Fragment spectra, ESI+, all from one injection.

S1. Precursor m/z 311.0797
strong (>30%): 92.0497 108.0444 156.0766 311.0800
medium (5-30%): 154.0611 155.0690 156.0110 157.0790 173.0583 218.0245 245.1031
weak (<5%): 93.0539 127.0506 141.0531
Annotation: Neutral formula C12H14N4O4S ([M+H]+); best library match Sulfadimethoxine, SMILES COc1cc(NS(=O)(=O)c2ccc(N)cc2)nc(OC)n1. The spectrum does not separate it from Sulfadoxine (COc1ncnc(NS(=O)(=O)c2ccc(N)cc2)c1OC). (Benzenoids > Benzene and substituted derivatives). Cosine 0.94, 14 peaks. Elutes at 419 s.
Peak assignments: 92.0497 = C6H6N+; 108.0444 = C6H6NO+; 127.0506 = C5H7N2O2+; 154.0611 = C6H8N3O2+; 156.0110 = C6H6NO2S+; 156.0766 = C6H10N3O2+; 173.0583 = C9H7N3O+•; 245.1031 = C12H13N4O2+; 311.0800 = precursor

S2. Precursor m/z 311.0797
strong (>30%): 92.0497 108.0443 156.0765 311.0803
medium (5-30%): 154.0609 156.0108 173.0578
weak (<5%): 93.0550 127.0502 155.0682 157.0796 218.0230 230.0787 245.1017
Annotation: C12H14N4O4S, seen as [M+H]+. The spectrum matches Sulfadimethoxine, COc1cc(NS(=O)(=O)c2ccc(N)cc2)nc(OC)n1 (MSI level 2). The spectrum does not separate it from Sulfadoxine (COc1ncnc(NS(=O)(=O)c2ccc(N)cc2)c1OC). Compound class: Benzenoids > Benzene and substituted derivatives. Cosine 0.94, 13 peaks. Elutes at 420 s.
Peak assignments: 92.0497 = C6H6N+; 108.0443 = C6H6NO+; 127.0502 = C5H7N2O2+; 154.0609 = C6H8N3O2+; 156.0108 = C6H6NO2S+; 156.0765 = C6H10N3O2+; 218.0230 = C6H8N3O4S+; 311.0803 = precursor

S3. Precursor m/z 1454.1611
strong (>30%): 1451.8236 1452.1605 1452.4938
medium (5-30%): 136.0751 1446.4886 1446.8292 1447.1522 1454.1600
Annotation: Not annotated. Elutes at 420 s.

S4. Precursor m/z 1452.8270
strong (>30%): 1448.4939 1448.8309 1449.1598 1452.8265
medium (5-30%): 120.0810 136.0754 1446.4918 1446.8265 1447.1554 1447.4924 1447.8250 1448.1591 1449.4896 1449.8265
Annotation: Unknown. Elutes at 428 s.

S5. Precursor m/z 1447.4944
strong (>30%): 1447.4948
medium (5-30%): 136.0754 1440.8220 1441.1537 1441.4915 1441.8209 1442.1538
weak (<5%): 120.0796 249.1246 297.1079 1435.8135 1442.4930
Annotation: No confident match or formula. Elutes at 425 s.

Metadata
Organism or sample type: Orbicella faveolata
Mass spectrometer: impact II
Preparation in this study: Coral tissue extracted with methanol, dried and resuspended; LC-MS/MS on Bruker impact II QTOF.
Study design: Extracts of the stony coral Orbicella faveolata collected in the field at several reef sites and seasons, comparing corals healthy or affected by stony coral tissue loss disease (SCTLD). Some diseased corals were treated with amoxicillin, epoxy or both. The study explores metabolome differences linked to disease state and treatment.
Health: healthy (SCTLD absent)
Setting: Looe
Treatment: amoxicillin
Material: coral tissue extract
Time: Winter
Title: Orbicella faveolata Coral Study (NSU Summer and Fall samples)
